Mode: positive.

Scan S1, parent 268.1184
268.1193 (29, C13H18NO5+ (precursor)), 251.1399 (12), 250.1457 (6), 250.1081 (15, C13H16NO4+ (H2O lost)), 250.0706 (11), 240.1252 (5), 227.1037 (4), 223.1101 (4), 223.0609 (8, C11H11O5+ (C2H7N lost)), 222.1612 (32), 222.1124 (11), 222.0770 (5, C11H12NO4+ (C2H6O lost)), 209.1293 (4), 199.1084 (40), 195.1223 (6), 194.1181 (100, C11H16NO2+ (C2H2O3 lost)), 194.0834 (4), 191.1187 (4), 180.1022 (11, C10H14NO2+ (C3H4O3 lost)), 171.0410 (6), 166.1233 (12, C10H16NO+), 155.0821 (3), 152.0703 (7, C8H10NO2+), 143.0454 (3), 138.0554 (16, C7H8NO2+), 128.0713 (4), 126.0553 (4), 125.0479 (14, C6H7NO2+•), 124.0764 (6, C7H10NO+), 110.0608 (5, C6H8NO+), 109.0765 (3), 97.0289 (3), 86.0971 (9, C5H12N+), 81.0342 (4, C5H5O+), 72.0817 (4), 70.0660 (8, C4H8N+)
Which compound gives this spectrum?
Likely formula C13H17NO5 ([M+H]+, ion C13H18NO5+). Likely class: Carboxylic acids and derivatives. It comes off at 7.4 min.

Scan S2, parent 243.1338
149.0595 (18, C9H9O2+ (C2H10N2O2 lost)), 144.1019 (5, C7H14NO2+ (C4H5NO2 lost)), 131.0490 (87, C9H7O+), 121.0650 (1), 107.0493 (27, C7H7O+), 103.0545 (27, C8H7+), 96.0447 (100, C5H6NO+), 86.0969 (1), 79.0547 (1), 72.0814 (1), 61.0222 (2)
Which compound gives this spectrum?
Ion formula C11H19N2O4+; adduct and structure open. Another ion of the same compound would help confirm this. It comes off at 7.4 min.

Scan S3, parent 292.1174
292.1188 (100, C15H18NO5+ (precursor)), 275.1078 (4), 274.1437 (12), 274.1082 (65, C15H16NO4+ (H2O lost)), 274.0728 (5), 265.1555 (4), 265.1197 (3), 256.0973 (48, C15H14NO3+ (2 H2O lost)), 250.1080 (7, C13H16NO4+ (C2H2O lost)), 247.1086 (16), 246.1133 (7, C14H16NO3+ (CH2O2 lost)), 232.0972 (4, C13H14NO3+ (C2H4O2 lost)), 228.1017 (3), 228.0675 (3, C13H10NO3+ (C2H8O2 lost)), 219.1134 (6), 214.0873 (7, C13H12NO2+ (C2H6O3 lost)), 202.0869 (4, C12H12NO2+ (C3H6O3 lost)), 188.1073 (7, C12H14NO+), 186.0566 (4, C11H8NO2+), 180.1023 (13, C10H14NO2+), 178.0870 (9, C10H12NO2+), 168.0660 (16, C8H10NO3+), 163.0893 (3), 152.0709 (14, C8H10NO2+), 150.0915 (7, C9H12NO+), 150.0555 (4, C8H8NO2+), 143.0582 (5), 132.0814 (15, C9H10N+), 126.0553 (3, C6H8NO2+), 99.1005 (17), 98.0971 (29, C6H12N+), 96.0450 (8, C5H6NO+), 86.0972 (12, C5H12N+), 81.0342 (4, C5H5O+), 70.0660 (4, C4H8N+), 60.0452 (3, C2H6NO+)
Best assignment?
Ion formula C15H18NO5+; adduct and structure open. It comes off at 7.5 min.

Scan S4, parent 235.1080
235.1094 (15, C12H15N2O3+ (precursor)), 218.0816 (1), 217.0496 (3), 207.1138 (1), 190.1230 (8), 190.0872 (1), 189.0548 (1), 176.0905 (4), 175.0870 (100, C10H11N2O+ (C2H4O2 lost)), 149.0602 (8, C9H9O2+ (C3H6N2O lost)), 148.0761 (5, C9H10NO+ (C3H5NO2 lost)), 136.0762 (4), 120.0812 (2), 72.0816 (1)
What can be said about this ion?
Likely formula C12H14N2O3 ([M+H]+, ion C12H15N2O3+). It comes off at 7.5 min.

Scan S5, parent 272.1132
255.1084 (5), 255.0775 (3), 254.1031 (100, C12H16NO5+ (H2O lost)), 245.0920 (6), 244.0966 (5), 244.0625 (3), 236.0914 (5), 231.1135 (6), 227.1397 (7), 226.1080 (29, C11H16NO4+ (CH2O2 lost)), 226.0873 (3), 216.1242 (4), 214.0865 (7), 212.0917 (8), 208.0973 (21, C11H14NO3+ (CH2O2 + H2O lost)), 198.1123 (6), 198.0401 (42, C8H8NO5+ (C4H10O lost)), 188.0697 (5), 180.1023 (8, C10H14NO2+ (C2H4O4 lost)), 170.1181 (37, C9H16NO2+), 162.0913 (3), 158.0967 (13, C11H12N+), 154.0865 (12, C8H12NO2+), 142.0504 (5, C6H8NO3+), 140.0347 (8, C6H6NO3+), 115.0396 (14, C5H7O3+), 114.0553 (4, C5H8NO2+), 111.0444 (4), 102.0553 (3), 97.0291 (11, C5H5O2+), 86.0976 (7, C5H12N+), 81.0341 (4, C5H5O+), 72.0816 (5, C4H10N+), 70.0660 (10, C4H8N+), 69.0706 (4), 69.0341 (3)
What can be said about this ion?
Likely formula C12H17NO6 ([M+H]+, ion C12H18NO6+). It comes off at 7.5 min.

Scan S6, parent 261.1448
244.0975 (6), 243.1134 (7), 243.0832 (3), 234.1129 (2), 233.1291 (11), 216.1026 (3), 215.1189 (9), 215.0850 (3), 202.0867 (2), 197.1287 (6, C10H17N2O2+ (CH2O2 + H2O lost)), 188.1081 (4), 188.0717 (4), 187.1242 (6), 170.0962 (4), 155.0817 (4, C7H11N2O2+), 148.0610 (2), 147.0444 (3), 137.0792 (3), 136.0762 (64, C8H10NO+), 132.1023 (14, C6H14NO2+), 132.0814 (2), 130.0660 (2), 130.0504 (4, C5H8NO3+), 121.0654 (2), 120.0814 (11, C8H10N+), 111.0447 (2), 108.0448 (2), 107.0497 (5, C7H7O+), 102.0558 (4, C4H8NO2+), 98.0608 (6, C5H8NO+), 86.0972 (34, C5H12N+), 86.0608 (2), 84.0452 (2), 81.0343 (4, C5H5O+), 70.0659 (100, C4H8N+), 60.0453 (2)
Identity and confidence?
Likely formula C11H20N2O5 ([M+H]+, ion C11H21N2O5+). Likely class: Carboxylic acids and derivatives. It comes off at 7.5 min.

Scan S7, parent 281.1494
281.1521 (100, C14H21N2O4+ (precursor)), 264.1436 (2), 263.1662 (1), 263.1397 (62, C14H19N2O3+ (H2O lost)), 253.1556 (2), 245.1270 (1), 237.1227 (1), 236.1510 (1), 235.1452 (39, C13H19N2O2+ (CH2O2 lost)), 217.1345 (8, C13H17N2O+ (CH2O2 + H2O lost)), 217.0493 (1), 207.1496 (1), 195.1131 (2), 194.0814 (1), 182.0818 (2), 168.0662 (3, C8H10NO3+), 158.1179 (2), 154.0868 (4, C8H12NO2+), 144.0656 (1), 140.1071 (2), 136.0761 (1), 135.0925 (1), 126.0552 (1), 124.0760 (2), 122.0605 (1), 120.0812 (2), 110.0716 (1), 98.0608 (2), 97.0654 (1), 96.0451 (32, C5H6NO+), 90.0557 (11, C3H8NO2+), 88.0398 (1), 86.0971 (3, C5H12N+), 72.0815 (5, C4H10N+), 70.0659 (3, C4H8N+), 69.0707 (4, C5H9+)
What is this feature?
Ion formula C14H21N2O4+; adduct and structure open. Likely class: Carboxylic acids and derivatives. It comes off at 7.5 min.

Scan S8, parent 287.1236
270.1161 (7), 270.0781 (2), 269.1136 (36, C12H17N2O5+ (H2O lost)), 260.1118 (1), 259.1296 (3), 259.1052 (15, C11H17NO6+•), 246.0765 (4), 243.1508 (2), 241.1563 (2), 241.1197 (8, C11H17N2O4+ (CH2O2 lost)), 227.1035 (16, C10H15N2O4+ (C2H4O2 lost)), 223.1085 (11, C11H15N2O3+ (CH2O2 + H2O lost)), 200.1115 (3), 199.1083 (100, C9H15N2O3+ (C3H4O3 lost)), 195.1148 (2), 185.0563 (21, C7H9N2O4+), 181.0979 (2), 173.0561 (3), 171.1135 (2), 171.0406 (10, C6H7N2O4+), 158.0967 (2), 157.0614 (4), 156.1032 (2), 144.1025 (11, C7H14NO2+), 143.0458 (5, C5H7N2O3+), 128.1073 (2), 128.0712 (50, C6H10NO2+), 116.0712 (11, C5H10NO2+), 105.0704 (2), 98.0970 (2), 97.0656 (8, C6H9O+), 86.0972 (10, C5H12N+), 81.0341 (2), 72.0815 (4), 70.0660 (7, C4H8N+), 69.0707 (7, C5H9+)
Annotation?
Likely formula C12H18N2O6 ([M+H]+, ion C12H19N2O6+). It comes off at 7.5 min.

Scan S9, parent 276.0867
276.0878 (100, C14H14NO5+ (precursor)), 259.1122 (5), 258.1369 (3), 258.1129 (10), 258.0769 (13, C14H12NO4+ (H2O lost)), 240.0663 (1), 231.1140 (6), 231.0855 (2), 230.1393 (9), 230.0821 (46, C13H12NO3+ (CH2O2 lost)), 228.0664 (1), 220.0612 (1), 216.0664 (12, C12H10NO3+ (C2H4O2 lost)), 214.0881 (2), 212.1279 (2), 212.0714 (3, C13H10NO2+ (CH2O2 + H2O lost)), 202.0872 (1), 200.0711 (2), 189.0746 (1), 188.0715 (6, C11H10NO2+ (C3H4O3 lost)), 154.0507 (2, C7H8NO3+), 153.0787 (2), 152.0712 (5, C8H10NO2+), 144.0659 (2), 142.0871 (3), 134.0607 (3, C8H8NO+), 132.1022 (2), 120.0814 (7, C8H10N+), 118.0868 (2), 97.0292 (3, C5H5O2+), 88.0401 (3, C3H6NO2+), 86.0972 (5), 84.0452 (4, C4H6NO+), 72.0817 (4), 71.0694 (4), 70.0660 (17, C4H8N+)
Identity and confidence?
Ion formula C14H14NO5+; adduct and structure open. It comes off at 7.5 min.

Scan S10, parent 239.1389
239.1397 (100, C12H19N2O3+ (precursor)), 224.1161 (3), 222.1128 (1), 222.0764 (1), 221.1291 (8, C12H17N2O2+ (H2O lost)), 221.0947 (3), 211.1451 (2, C11H19N2O2+ (CO lost)), 203.1180 (2, C12H15N2O+ (2 H2O lost)), 196.1183 (2), 195.1133 (39, C10H15N2O2+ (C2H4O lost)), 194.1177 (8, C11H16NO2+ (CH3NO lost)), 194.0825 (2), 193.1332 (2), 193.1022 (2), 179.1187 (6, C10H15N2O+ (C2H4O2 lost)), 177.1029 (18, C10H13N2O+ (C2H6O2 lost)), 167.0699 (2), 165.1029 (4, C9H13N2O+ (C3H6O2 lost)), 161.1080 (10, C10H13N2+ (C2H6O3 lost)), 161.0590 (2), 153.1389 (5, C9H17N2+ (C3H2O3 lost)), 153.1027 (27, C8H13N2O+ (C4H6O2 lost)), 152.0945 (3), 151.0870 (2, C8H11N2O+ (C4H8O2 lost)), 149.1077 (4, C9H13N2+ (C3H6O3 lost)), 135.0920 (5, C8H11N2+), 134.0964 (1), 126.0554 (13, C6H8NO2+), 124.0398 (1), 123.0921 (5, C7H11N2+), 114.0919 (7, C6H12NO+), 110.0844 (2), 89.0603 (2), 86.0971 (3, C5H12N+), 70.0659 (3, C4H8N+), 69.0705 (1)
Annotation?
Ion formula C12H19N2O3+; adduct and structure open. It comes off at 7.6 min.

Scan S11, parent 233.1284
233.1290 (100, C13H17N2O2+ (precursor)), 216.1601 (1), 216.1241 (1), 216.1028 (14, C13H14NO2+ (NH3 lost)), 216.0657 (1), 215.1178 (5), 215.0820 (8), 206.0809 (1), 205.1344 (1, C12H17N2O+ (CO lost)), 205.0498 (1), 189.1397 (1, C12H17N2+ (CO2 lost)), 188.1275 (1), 188.1072 (1, C12H14NO+ (CH3NO lost)), 188.0706 (1, C11H10NO2+ (C2H7N lost)), 187.1243 (1, C12H15N2+ (CH2O2 lost)), 187.0863 (2), 174.0923 (1, C11H12NO+ (C2H5NO lost)), 173.0727 (2, C10H9N2O+ (C3H8O lost)), 166.0632 (1), 163.1233 (2, C10H15N2+ (C3H2O2 lost)), 150.0551 (1, C8H8NO2+ (C5H9N lost)), 132.1021 (1), 121.0289 (2, C7H5O2+), 120.0810 (1, C8H10N+), 112.0479 (1), 111.0918 (1, C6H11N2+), 111.0443 (1, C6H7O2+), 97.0287 (1, C5H5O2+), 95.0607 (1, C5H7N2+), 95.0496 (1, C6H7O+), 86.0971 (3, C5H12N+), 84.0452 (1, C4H6NO+), 81.0343 (2, C5H5O+), 74.0608 (5, C3H8NO+), 72.0814 (1, C4H10N+), 70.0657 (2, C4H8N+)
What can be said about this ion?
Ion formula C13H17N2O2+; adduct and structure open. It comes off at 7.6 min.

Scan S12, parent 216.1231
216.1244 (37, C10H18NO4+ (precursor)), 198.1136 (17, C10H16NO3+ (H2O lost)), 198.0924 (18), 198.0565 (2), 188.1082 (1), 188.0717 (1), 176.0133 (1), 170.1181 (11, C9H16NO2+ (CH2O2 lost)), 170.0825 (1), 152.1073 (1), 140.0348 (1), 128.0710 (1), 126.0918 (4), 121.0656 (1), 120.0811 (1), 118.0868 (23, C5H12NO2+ (C5H6O2 lost)), 100.0479 (2), 99.0447 (100, C5H7O2+), 81.0341 (1), 72.0816 (45, C4H10N+), 71.0500 (7, C4H7O+), 70.0659 (12, C4H8N+), 55.0550 (1)
Identity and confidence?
Ion formula C10H18NO4+; adduct and structure open. Likely class: Carboxylic acids and derivatives. It comes off at 7.6 min.

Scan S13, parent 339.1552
339.1526 (60), 321.1864 (28), 321.1462 (22, C16H21N2O5+ (H2O lost)), 321.1090 (13), 303.1375 (8), 293.1520 (40, C15H21N2O4+ (CH2O2 lost)), 275.1783 (7), 210.1142 (9, C11H16NO3+), 195.1145 (7, C10H15N2O2+), 179.1192 (7, C10H15N2O+), 177.1040 (10, C10H13N2O+), 177.0552 (100, C10H9O3+), 166.0879 (7, C9H12NO2+), 164.1073 (13, C10H14NO+), 159.0932 (11, C10H11N2+), 156.0782 (12), 146.0817 (30, C6H12NO3+), 145.0296 (8, C9H5O2+), 144.1025 (7, C7H14NO2+), 132.1030 (12, C6H14NO2+), 130.0868 (16, C6H12NO2+), 126.0556 (50, C6H8NO2+), 120.0813 (17, C8H10N+), 116.0717 (11, C5H10NO2+), 110.0721 (18), 109.0295 (8, C6H5O2+), 108.0451 (18, C6H6NO+), 100.0762 (26, C5H10NO+), 97.0290 (14, C5H5O2+), 96.0454 (13, C5H6NO+), 86.0973 (34, C5H12N+), 84.0818 (10, C5H10N+), 84.0453 (10, C4H6NO+), 81.0342 (13, C5H5O+), 72.0815 (16, C4H10N+), 70.0659 (42, C4H8N+)
Identity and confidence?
Ion formula C16H23N2O6+; adduct and structure open. It comes off at 7.6 min.

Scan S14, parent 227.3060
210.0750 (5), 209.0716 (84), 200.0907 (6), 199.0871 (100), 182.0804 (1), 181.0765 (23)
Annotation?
No annotation. It comes off at 7.6 min.

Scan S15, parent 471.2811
453.1804 (5), 398.1821 (4), 261.1462 (8, C11H21N2O5+), 257.1506 (10, C12H21N2O4+), 255.1349 (4), 247.1177 (7), 246.1174 (10), 245.1115 (17), 243.1348 (48, C11H19N2O4+), 229.1559 (26, C11H21N2O3+), 227.1030 (19, C10H15N2O4+), 226.1189 (4, C10H16N3O3+), 217.1345 (10, C13H17N2O+), 215.1399 (27, C10H19N2O3+), 211.1449 (19, C11H19N2O2+), 199.1076 (8), 183.1499 (15, C10H19N2O+), 177.0553 (17, C10H9O3+), 148.0610 (11, C5H10NO4+), 131.0491 (4, C9H7O+), 130.0868 (8, C6H12NO2+), 130.0499 (5, C5H8NO3+), 128.0708 (7, C6H10NO2+), 120.0812 (6, C8H10N+), 116.0713 (38, C5H10NO2+), 115.0871 (4, C5H11N2O+), 111.0440 (4, C6H7O2+), 110.0721 (15, C5H8N3+), 102.0555 (7, C4H8NO2+), 86.0973 (88, C5H12N+), 85.0291 (4, C4H5O2+), 84.0449 (6, C4H6NO+), 81.0340 (5, C5H5O+), 72.0816 (27, C4H10N+), 71.0691 (6), 70.0660 (100, C4H8N+)
Identity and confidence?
Likely formula C22H38N4O7 ([M+H]+, ion C22H39N4O7+). It comes off at 7.6 min.

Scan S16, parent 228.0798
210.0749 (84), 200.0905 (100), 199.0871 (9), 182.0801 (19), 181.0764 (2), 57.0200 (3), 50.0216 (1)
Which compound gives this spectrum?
Unknown. It comes off at 7.6 min.

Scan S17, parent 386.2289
369.1465 (15), 368.1151 (4), 351.1339 (5), 340.1358 (4), 339.1359 (4), 326.1037 (3), 309.1237 (6), 296.0925 (5), 273.1442 (7), 255.1341 (5, C12H19N2O4+), 244.0972 (4), 243.1341 (4, C11H19N2O4+), 239.1030 (4), 229.1558 (13, C11H21N2O3+), 227.1400 (25, C11H19N2O3+), 221.0930 (4), 201.0553 (22, C12H9O3+), 194.0812 (5, C10H12NO3+), 148.0756 (3), 144.1026 (9, C7H14NO2+), 136.0759 (6, C8H10NO+), 130.0869 (13, C6H12NO2+), 128.0712 (100, C6H10NO2+), 126.0553 (5, C6H8NO2+), 117.0742 (4), 116.0712 (16, C5H10NO2+), 110.0719 (6, C5H8N3+), 110.0605 (4, C6H8NO+), 97.0289 (4), 87.1005 (7), 86.0972 (39, C5H12N+), 84.0816 (6, C5H10N+), 84.0450 (4), 81.0342 (6, C5H5O+), 72.0817 (12, C4H10N+), 70.0660 (30, C4H8N+)
Annotation?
Ion formula C18H32N3O6+; adduct and structure open. It comes off at 7.6 min.

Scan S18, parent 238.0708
238.0728 (100, C11H12NO5+ (precursor)), 221.0454 (13, C11H9O5+ (NH3 lost)), 220.1339 (28), 220.0972 (33), 220.0608 (19, C11H10NO4+ (H2O lost)), 210.1135 (6), 210.0767 (6, C10H12NO4+ (CO lost)), 197.1293 (19), 192.1393 (7), 192.1029 (33), 192.0663 (46, C10H10NO3+ (CH2O2 lost)), 178.1059 (7), 178.0871 (8), 177.0555 (22, C10H9O3+ (CH3NO2 lost)), 176.0716 (7, C10H10NO2+ (CH2O3 lost)), 175.0394 (8, C10H7O3+ (CH5NO2 lost)), 166.0870 (6, C9H12NO2+ (C2O3 lost)), 164.1080 (7), 164.0709 (19, C9H10NO2+ (C2H2O3 lost)), 148.0762 (6, C9H10NO+ (C2H2O4 lost)), 142.0504 (17, C6H8NO3+ (C5H4O2 lost)), 139.0371 (24), 138.0916 (13, C8H12NO+ (C3O4 lost)), 125.0603 (18, C7H9O2+), 125.0239 (19, C6H5O3+), 124.0763 (43, C7H10NO+), 124.0401 (26, C6H6NO2+), 120.0814 (12, C8H10N+), 114.0921 (7), 114.0556 (8, C5H8NO2+), 109.0291 (94, C6H5O2+), 86.0609 (24, C4H8NO+), 84.0452 (16, C4H6NO+), 81.0343 (15, C5H5O+), 72.0816 (9), 70.0661 (8, C4H8N+)
Annotation?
Ion formula C11H12NO5+; adduct and structure open. It comes off at 7.6 min.

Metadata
Source given for the study: cereal vinegar sediment (food)
Mass spectrometer: Q Exactive HF-X
Preparation in this study: 100 mg sediment extracted with 80% methanol containing 2-chlorophenylalanine, bead grinding, ultrasonication, centrifugation, 0.22 um filtration. Vanquish UHPLC, HSS T3 column, Q Exactive HF-X, positive mode, DDA HCD.
Extract: 80% methanol
Material: cereal vinegar sediment
Method: positive mode, HSS T3, Q Exactive HF-X
Study: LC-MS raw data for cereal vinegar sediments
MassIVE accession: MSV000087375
